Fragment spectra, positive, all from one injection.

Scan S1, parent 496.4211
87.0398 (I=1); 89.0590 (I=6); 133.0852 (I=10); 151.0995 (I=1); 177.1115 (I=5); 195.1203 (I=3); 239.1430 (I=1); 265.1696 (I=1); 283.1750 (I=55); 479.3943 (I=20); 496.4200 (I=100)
C26H58NO7+; most likely C26H54O7 as [M+NH4]+. No structure assigned. Estimated probability 0.99. Eluted at 2.4 min.
Fragment ions: m/z 283.1750 C12H27O7+; m/z 479.3943 C26H55O7+; m/z 496.4200 precursor
Chance of each structure for C26H54O7 [M+NH4]+: 3,6,9,12,15,18-Hexaoxadotriacontan-1-ol, CCCCCCCCCCCCCCOCCOCCOCCOCCOCCOCCO (30%); CCCCCCCCCCCCC(C)OCCOCCOCCOCCOCCOCCO (in silico) (7%); not listed (63%)

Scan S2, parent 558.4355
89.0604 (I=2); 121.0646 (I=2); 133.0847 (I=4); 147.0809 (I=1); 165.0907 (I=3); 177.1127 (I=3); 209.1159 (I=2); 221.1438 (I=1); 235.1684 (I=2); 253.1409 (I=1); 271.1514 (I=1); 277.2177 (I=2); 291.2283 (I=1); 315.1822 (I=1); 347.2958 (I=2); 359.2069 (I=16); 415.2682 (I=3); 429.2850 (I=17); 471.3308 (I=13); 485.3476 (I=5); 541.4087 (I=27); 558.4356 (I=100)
C31H60NO7+; most likely C31H56O7 as [M+NH4]+. No structure assigned. Estimated probability 0.97. Eluted at 2.6 min.
Fragment ions: m/z 121.0646 C8H9O+; m/z 165.0907 C10H13O2+; m/z 209.1159 C12H17O3+; m/z 235.1684 C15H23O2+; m/z 277.2177 C18H29O2+; m/z 315.1822 C16H27O6+; m/z 359.2069 C18H31O7+; m/z 415.2682 C22H39O7+; m/z 429.2850 C23H41O7+; m/z 471.3308 C26H47O7+; m/z 485.3476 C27H49O7+; m/z 541.4087 C31H57O7+; m/z 558.4356 precursor

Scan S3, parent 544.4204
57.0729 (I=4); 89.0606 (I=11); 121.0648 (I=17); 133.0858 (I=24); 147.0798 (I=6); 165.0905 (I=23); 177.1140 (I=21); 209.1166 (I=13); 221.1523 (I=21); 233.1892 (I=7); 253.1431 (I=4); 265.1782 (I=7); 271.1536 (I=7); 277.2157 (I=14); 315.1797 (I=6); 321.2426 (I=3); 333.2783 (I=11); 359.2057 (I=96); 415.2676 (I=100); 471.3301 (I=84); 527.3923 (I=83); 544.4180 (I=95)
Ion formula C30H58NO7+; adduct and structure open. Likely class: Benzene and substituted derivatives. Estimated probability 0.94. Eluted at 2.3 min.
Fragment ions: m/z 121.0648 C8H9O+; m/z 147.0798 C10H11O+; m/z 165.0905 C10H13O2+; m/z 209.1166 C12H17O3+; m/z 221.1523 C14H21O2+; m/z 233.1892 C16H25O+; m/z 265.1782 C16H25O3+; m/z 271.1536 C14H23O5+; m/z 277.2157 C18H29O2+; m/z 315.1797 C16H27O6+; m/z 359.2057 C18H31O7+; m/z 415.2676 C22H39O7+; m/z 471.3301 C26H47O7+; m/z 527.3923 C30H55O7+; m/z 544.4180 precursor

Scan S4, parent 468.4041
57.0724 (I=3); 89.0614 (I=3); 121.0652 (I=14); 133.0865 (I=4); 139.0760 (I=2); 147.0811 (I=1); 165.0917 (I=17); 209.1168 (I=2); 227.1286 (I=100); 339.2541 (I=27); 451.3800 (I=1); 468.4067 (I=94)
Best ion formula, uncertain: C28H54NO4+. Likely class: Benzene and substituted derivatives. Estimated probability 0.81. Eluted at 4.0 min.
Fragment ions: m/z 121.0652 C8H9O+; m/z 165.0917 C10H13O2+; m/z 227.1286 C12H19O4+; m/z 339.2541 C20H35O4+; m/z 468.4067 precursor

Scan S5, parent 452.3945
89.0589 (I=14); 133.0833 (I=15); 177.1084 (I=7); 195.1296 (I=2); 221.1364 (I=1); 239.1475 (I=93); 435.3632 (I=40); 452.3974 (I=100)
C24H54NO6+; most likely C24H50O6 as [M+NH4]+. No structure assigned. Likely class: Organooxygen compounds. Estimated probability 0.98. Eluted at 2.4 min.
Fragment ions: m/z 239.1475 C10H23O6+; m/z 452.3974 precursor
Chance of each structure for C24H50O6 [M+NH4]+: CCCCCCCCCCCCCCOCCOCCOCCOCCOCCO (43%); CCCCCCCCCCCCC(C)OCCOCCOCCOCCOCCO (in silico) (5%); not listed (52%)

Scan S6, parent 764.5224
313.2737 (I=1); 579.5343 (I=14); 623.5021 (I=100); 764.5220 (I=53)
Ion formula C43H75NO8P+; adduct and structure open. Likely class: Glycerophospholipids. Estimated probability 0.98. Eluted at 6.3 min.
Fragment ions: m/z 579.5343 C37H71O4+; m/z 623.5021 C41H67O4+; m/z 764.5220 precursor

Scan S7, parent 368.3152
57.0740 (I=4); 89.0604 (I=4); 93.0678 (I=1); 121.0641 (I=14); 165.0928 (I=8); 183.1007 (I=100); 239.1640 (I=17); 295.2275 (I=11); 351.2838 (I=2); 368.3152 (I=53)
C22H42NO3+; most likely C22H38O3 as [M+NH4]+. No structure assigned. Estimated probability 0.91. Eluted at 2.6 min.
Fragment ions: m/z 121.0641 C8H9O+; m/z 183.1007 C10H15O3+; m/z 239.1640 C14H23O3+; m/z 295.2275 C18H31O3+; m/z 368.3152 precursor

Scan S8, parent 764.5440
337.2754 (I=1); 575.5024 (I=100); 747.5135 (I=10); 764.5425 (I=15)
C40H79NO10P+; most likely C40H75O10P as [M+NH4]+. No structure assigned. Estimated probability 0.98. Eluted at 5.3 min.
Fragment ions: m/z 575.5024 C37H67O4+; m/z 747.5135 C40H76O10P+; m/z 764.5425 precursor

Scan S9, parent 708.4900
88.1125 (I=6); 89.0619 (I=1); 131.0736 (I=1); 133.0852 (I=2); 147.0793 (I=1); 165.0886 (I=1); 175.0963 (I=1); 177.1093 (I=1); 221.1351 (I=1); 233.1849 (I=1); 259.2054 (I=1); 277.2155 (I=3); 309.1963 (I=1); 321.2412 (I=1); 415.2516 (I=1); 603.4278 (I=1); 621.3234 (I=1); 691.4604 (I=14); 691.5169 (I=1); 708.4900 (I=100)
Ion formula C36H70NO12+; adduct and structure open. Estimated probability 0.99. Eluted at 5.0 min.
Fragment ions: m/z 133.0852 C6H13O3+; m/z 147.0793 C10H11O+; m/z 259.2054 C18H27O+; m/z 277.2155 C18H29O2+; m/z 321.2412 C20H33O3+; m/z 691.4604 C36H67O12+; m/z 708.4900 precursor

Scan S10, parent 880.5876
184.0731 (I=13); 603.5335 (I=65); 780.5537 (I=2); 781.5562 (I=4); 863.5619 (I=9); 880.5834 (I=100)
Ion formula C45H87NO13P+; adduct and structure open. Likely class: Glycerophospholipids. Estimated probability 1.00. Eluted at 5.8 min.
Fragment ions: m/z 184.0731 C5H15NO4P+; m/z 603.5335 C39H71O4+; m/z 781.5562 C41H82O11P+; m/z 863.5619 C45H84O13P+; m/z 880.5834 precursor

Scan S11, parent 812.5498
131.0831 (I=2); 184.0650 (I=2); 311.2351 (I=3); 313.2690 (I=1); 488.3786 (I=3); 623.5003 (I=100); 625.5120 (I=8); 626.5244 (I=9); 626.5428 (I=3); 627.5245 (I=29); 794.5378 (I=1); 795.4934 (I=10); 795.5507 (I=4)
C44H79NO10P+; most likely C44H75O10P as [M+NH4]+. No structure assigned. Likely class: Glycerophospholipids. Estimated probability 0.95. Eluted at 5.3 min.
Fragment ions: m/z 626.5244 C37H73NO4P+

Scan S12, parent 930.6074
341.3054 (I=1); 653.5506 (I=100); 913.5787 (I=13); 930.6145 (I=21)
C49H89NO13P+; most likely C49H85O13P as [M+NH4]+. No structure assigned. Estimated probability 1.00. Eluted at 5.9 min.
Fragment ions: m/z 913.5787 C49H86O13P+; m/z 930.6145 precursor

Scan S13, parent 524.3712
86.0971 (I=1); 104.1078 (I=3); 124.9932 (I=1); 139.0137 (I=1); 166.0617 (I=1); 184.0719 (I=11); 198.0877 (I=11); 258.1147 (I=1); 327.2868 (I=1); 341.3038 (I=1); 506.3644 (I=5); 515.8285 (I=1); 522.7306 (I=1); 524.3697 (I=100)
Lipid: LPC 18:0 (C26H54NO7P, [M+H]+). Eluted at 2.3 min.
Fragment ions: m/z 86.0971 C5H12N+; m/z 104.1078 C5H14NO+; m/z 166.0617 C5H13NO3P+; m/z 184.0719 C5H15NO4P+; m/z 198.0877 C6H17NO4P+; m/z 327.2868 C20H39O3+; m/z 341.3038 C21H41O3+; m/z 524.3697 precursor

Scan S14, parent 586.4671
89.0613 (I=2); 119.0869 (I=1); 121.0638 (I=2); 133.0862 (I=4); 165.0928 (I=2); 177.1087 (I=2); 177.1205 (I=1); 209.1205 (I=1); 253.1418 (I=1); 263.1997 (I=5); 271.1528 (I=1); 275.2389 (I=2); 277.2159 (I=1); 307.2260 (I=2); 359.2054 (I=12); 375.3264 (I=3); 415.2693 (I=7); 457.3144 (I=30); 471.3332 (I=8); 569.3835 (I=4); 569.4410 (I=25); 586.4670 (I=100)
C33H64NO7+; most likely C33H60O7 as [M+NH4]+. No structure assigned. Likely class: Benzene and substituted derivatives. Estimated probability 0.98. Eluted at 3.2 min.
Fragment ions: m/z 121.0638 C8H9O+; m/z 263.1997 C17H27O2+; m/z 271.1528 C14H23O5+; m/z 307.2260 C19H31O3+; m/z 359.2054 C18H31O7+; m/z 415.2693 C22H39O7+; m/z 457.3144 C25H45O7+; m/z 471.3332 C26H47O7+; m/z 569.4410 C33H61O7+; m/z 586.4670 precursor

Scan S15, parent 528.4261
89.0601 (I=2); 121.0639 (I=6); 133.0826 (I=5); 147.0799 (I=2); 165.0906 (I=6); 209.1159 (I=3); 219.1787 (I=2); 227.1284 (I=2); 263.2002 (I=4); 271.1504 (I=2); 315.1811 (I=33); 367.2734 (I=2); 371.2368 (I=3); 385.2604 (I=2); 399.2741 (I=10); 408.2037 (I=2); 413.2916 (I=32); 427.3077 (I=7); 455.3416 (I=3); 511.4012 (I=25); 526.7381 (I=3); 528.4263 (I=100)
C30H58NO6+; most likely C30H54O6 as [M+NH4]+. No structure assigned. Estimated probability 0.96. Eluted at 3.1 min.
Fragment ions: m/z 121.0639 C8H9O+; m/z 147.0799 C10H11O+; m/z 165.0906 C10H13O2+; m/z 209.1159 C12H17O3+; m/z 227.1284 C12H19O4+; m/z 263.2002 C17H27O2+; m/z 315.1811 C16H27O6+; m/z 385.2604 C21H37O6+; m/z 399.2741 C22H39O6+; m/z 413.2916 C23H41O6+; m/z 427.3077 C24H43O6+; m/z 511.4012 C30H55O6+; m/z 528.4263 precursor

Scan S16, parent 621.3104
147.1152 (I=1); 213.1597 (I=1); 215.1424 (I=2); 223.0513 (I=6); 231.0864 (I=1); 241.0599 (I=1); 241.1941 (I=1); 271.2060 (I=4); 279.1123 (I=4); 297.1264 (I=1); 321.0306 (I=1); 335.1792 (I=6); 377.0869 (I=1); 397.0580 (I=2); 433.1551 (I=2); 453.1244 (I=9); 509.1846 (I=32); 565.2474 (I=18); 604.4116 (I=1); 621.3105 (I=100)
C33H51O7P2+; most likely C33H50O7P2 as [M+H]+. No structure assigned. Likely class: Benzene and substituted derivatives. Estimated probability 0.94. Eluted at 4.6 min.
Fragment ions: m/z 215.1424 C15H19O+; m/z 223.0513 C11H12O3P+; m/z 271.2060 C19H27O+; m/z 397.0580 C17H19O7P2+; m/z 433.1551 C19H31O7P2+; m/z 453.1244 C21H27O7P2+; m/z 509.1846 C25H35O7P2+; m/z 565.2474 C29H43O7P2+; m/z 621.3105 precursor
Chance of each structure for C33H50O7P2 [M+H]+: CC(C)(C)c1ccc(OP2OCC3(CO2)COP(=O)(Oc2ccc(C(C)(C)C)cc2C(C)(C)C)OC3)c(C(C)(C)C)c1 (30%); CC(C)(C)c1ccc(OP2(=O)OCC3(CO2)COP(=O)(c2ccc(C(C)(C)C)cc2C(C)(C)C)OC3)c(C(C)(C)C)c1 (in silico) (4%); not listed (66%)

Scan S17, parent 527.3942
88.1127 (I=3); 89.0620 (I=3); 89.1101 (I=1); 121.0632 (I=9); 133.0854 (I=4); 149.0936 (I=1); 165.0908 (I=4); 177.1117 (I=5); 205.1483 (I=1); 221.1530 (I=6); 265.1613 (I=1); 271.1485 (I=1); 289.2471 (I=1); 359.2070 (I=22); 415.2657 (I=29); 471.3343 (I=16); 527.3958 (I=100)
Ion formula C30H55O7+; adduct and structure open. Another ion of the same compound would help confirm this. Estimated probability 0.91. Eluted at 2.3 min.
Fragment ions: m/z 165.0908 C10H13O2+; m/z 221.1530 C14H21O2+; m/z 359.2070 C18H31O7+; m/z 415.2657 C22H39O7+; m/z 471.3343 C26H47O7+; m/z 527.3958 precursor

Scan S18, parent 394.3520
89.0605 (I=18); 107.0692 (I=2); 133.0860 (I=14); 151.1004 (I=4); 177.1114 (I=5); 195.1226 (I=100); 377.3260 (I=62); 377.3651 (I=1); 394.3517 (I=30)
C21H48NO5+; most likely C21H44O5 as [M+NH4]+. No structure assigned. Estimated probability 0.95. Eluted at 2.2 min.
Fragment ions: m/z 195.1226 C8H19O5+; m/z 377.3260 C21H45O5+; m/z 394.3517 precursor
Chance of each structure for C21H44O5 [M+NH4]+: 2-[2-[2-(2-tridecoxyethoxy)ethoxy]ethoxy]ethanol, CCCCCCCCCCCCCOCCOCCOCCOCCO (26%); 2-[2-[2-[2-(11-methyldodecoxy)ethoxy]ethoxy]ethoxy]ethanol, CC(C)CCCCCCCCCCOCCOCCOCCOCCO (3%); not listed (71%)

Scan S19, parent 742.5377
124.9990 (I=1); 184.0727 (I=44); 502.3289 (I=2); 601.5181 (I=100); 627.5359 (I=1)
Ion formula C41H77NO8P+; adduct and structure open. Likely class: Glycerophospholipids. Estimated probability 0.98. Eluted at 6.5 min.
Fragment ions: m/z 184.0727 C5H15NO4P+; m/z 601.5181 C39H69O4+

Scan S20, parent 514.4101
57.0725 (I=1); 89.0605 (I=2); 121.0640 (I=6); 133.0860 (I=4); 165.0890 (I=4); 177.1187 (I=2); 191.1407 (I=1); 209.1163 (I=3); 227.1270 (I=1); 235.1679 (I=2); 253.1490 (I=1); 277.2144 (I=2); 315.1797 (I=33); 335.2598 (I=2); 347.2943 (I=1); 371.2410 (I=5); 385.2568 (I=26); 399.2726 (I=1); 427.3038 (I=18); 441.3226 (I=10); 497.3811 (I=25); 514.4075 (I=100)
C29H56NO6+; most likely C29H52O6 as [M+NH4]+. No structure assigned. Likely class: Benzene and substituted derivatives. Estimated probability 0.87. Eluted at 2.7 min.
Fragment ions: m/z 121.0640 C8H9O+; m/z 209.1163 C12H17O3+; m/z 235.1679 C15H23O2+; m/z 277.2144 C18H29O2+; m/z 315.1797 C16H27O6+; m/z 371.2410 C20H35O6+; m/z 385.2568 C21H37O6+; m/z 427.3038 C24H43O6+; m/z 441.3226 C25H45O6+; m/z 497.3811 C29H53O6+; m/z 514.4075 precursor

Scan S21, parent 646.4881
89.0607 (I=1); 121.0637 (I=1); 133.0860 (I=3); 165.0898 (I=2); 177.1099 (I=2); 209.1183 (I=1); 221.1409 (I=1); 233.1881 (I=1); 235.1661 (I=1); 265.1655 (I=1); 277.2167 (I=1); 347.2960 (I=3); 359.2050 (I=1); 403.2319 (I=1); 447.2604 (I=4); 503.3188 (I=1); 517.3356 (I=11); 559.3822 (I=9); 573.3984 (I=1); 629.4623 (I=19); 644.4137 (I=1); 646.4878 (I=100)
C35H68NO9+; most likely C35H64O9 as [M+NH4]+. No structure assigned. Likely class: Benzene and substituted derivatives. Estimated probability 0.99. Eluted at 2.5 min.
Fragment ions: m/z 165.0898 C10H13O2+; m/z 277.2167 C18H29O2+; m/z 347.2960 C23H39O2+; m/z 359.2050 C18H31O7+; m/z 403.2319 C20H35O8+; m/z 447.2604 C22H39O9+; m/z 503.3188 C26H47O9+; m/z 517.3356 C27H49O9+; m/z 559.3822 C30H55O9+; m/z 573.3984 C31H57O9+; m/z 629.4623 C35H65O9+; m/z 646.4878 precursor

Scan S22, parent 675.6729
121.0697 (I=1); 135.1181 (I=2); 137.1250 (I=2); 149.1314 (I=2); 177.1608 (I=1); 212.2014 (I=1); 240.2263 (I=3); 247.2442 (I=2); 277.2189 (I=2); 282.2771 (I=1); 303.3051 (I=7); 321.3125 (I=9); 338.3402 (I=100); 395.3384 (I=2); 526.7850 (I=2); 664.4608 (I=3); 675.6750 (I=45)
Ion formula C44H87N2O2+; adduct and structure open. Estimated probability 0.98. Eluted at 4.5 min.
Fragment ions: m/z 303.3051 C22H39+; m/z 321.3125 C22H41O+; m/z 338.3402 C22H44NO+; m/z 675.6750 precursor

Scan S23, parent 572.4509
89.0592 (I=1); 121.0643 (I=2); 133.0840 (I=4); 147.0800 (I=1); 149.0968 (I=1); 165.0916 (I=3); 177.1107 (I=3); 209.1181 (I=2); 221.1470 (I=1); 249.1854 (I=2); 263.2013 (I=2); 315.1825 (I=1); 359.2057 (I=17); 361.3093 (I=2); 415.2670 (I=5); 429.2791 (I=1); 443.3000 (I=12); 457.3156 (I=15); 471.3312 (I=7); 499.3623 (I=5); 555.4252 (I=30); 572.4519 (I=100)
C32H62NO7+; most likely C32H58O7 as [M+NH4]+. No structure assigned. Likely class: Benzene and substituted derivatives. Estimated probability 0.98. Eluted at 2.9 min.
Fragment ions: m/z 121.0643 C8H9O+; m/z 165.0916 C10H13O2+; m/z 209.1181 C12H17O3+; m/z 249.1854 C16H25O2+; m/z 263.2013 C17H27O2+; m/z 359.2057 C18H31O7+; m/z 415.2670 C22H39O7+; m/z 443.3000 C24H43O7+; m/z 457.3156 C25H45O7+; m/z 471.3312 C26H47O7+; m/z 499.3623 C28H51O7+; m/z 555.4252 C32H59O7+; m/z 572.4519 precursor
Chance of each structure for C32H58O7 [M+NH4]+: CCCCCCOCCOCCOCCOCCOCCOCCOc1ccc(C(C)(C)CC(C)(C)C)cc1 (in silico) (18%); not listed (82%)

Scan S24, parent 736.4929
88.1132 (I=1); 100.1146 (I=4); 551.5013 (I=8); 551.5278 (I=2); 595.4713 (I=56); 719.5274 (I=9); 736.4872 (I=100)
Level 3: PE 36:6 | C41H70NO8P | [M+H]+. Only the total of carbons and double bonds is known. Eluted at 5.6 min.
Fragment ions: m/z 551.5013 C35H67O4+; m/z 595.4713 C39H63O4+; m/z 736.4872 precursor

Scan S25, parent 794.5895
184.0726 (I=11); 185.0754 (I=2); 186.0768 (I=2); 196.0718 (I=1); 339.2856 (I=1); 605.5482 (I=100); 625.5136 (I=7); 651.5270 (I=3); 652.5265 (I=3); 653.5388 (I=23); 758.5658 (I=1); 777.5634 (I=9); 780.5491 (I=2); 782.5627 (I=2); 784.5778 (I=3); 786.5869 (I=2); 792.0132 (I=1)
Lipid: PG 36:1 (C42H81O10P, [M+NH4]+). Eluted at 6.4 min.
Fragment ions: m/z 605.5482 C39H73O4+; m/z 653.5388 C39H73O7+; m/z 777.5634 C42H82O10P+

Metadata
Sample origin: Rattus norvegicus
Study design: Rats selectively bred for low (LCR) or high (HCR) running capacity were sampled at rest or after 10 minutes of exercise. Mitochondria isolated from gastrocnemius muscle were profiled by lipidomics-style LC-MS. The design compares exercise versus rest and the two lines.
Treatment: rest (no exercise)
Material: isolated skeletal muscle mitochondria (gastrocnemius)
Method: positive mode
Strain: high capacity runner (HCR)
Project: Metabolomics Workbench ST000671 - GNPS - LCR/HCR rat mitochondrial study
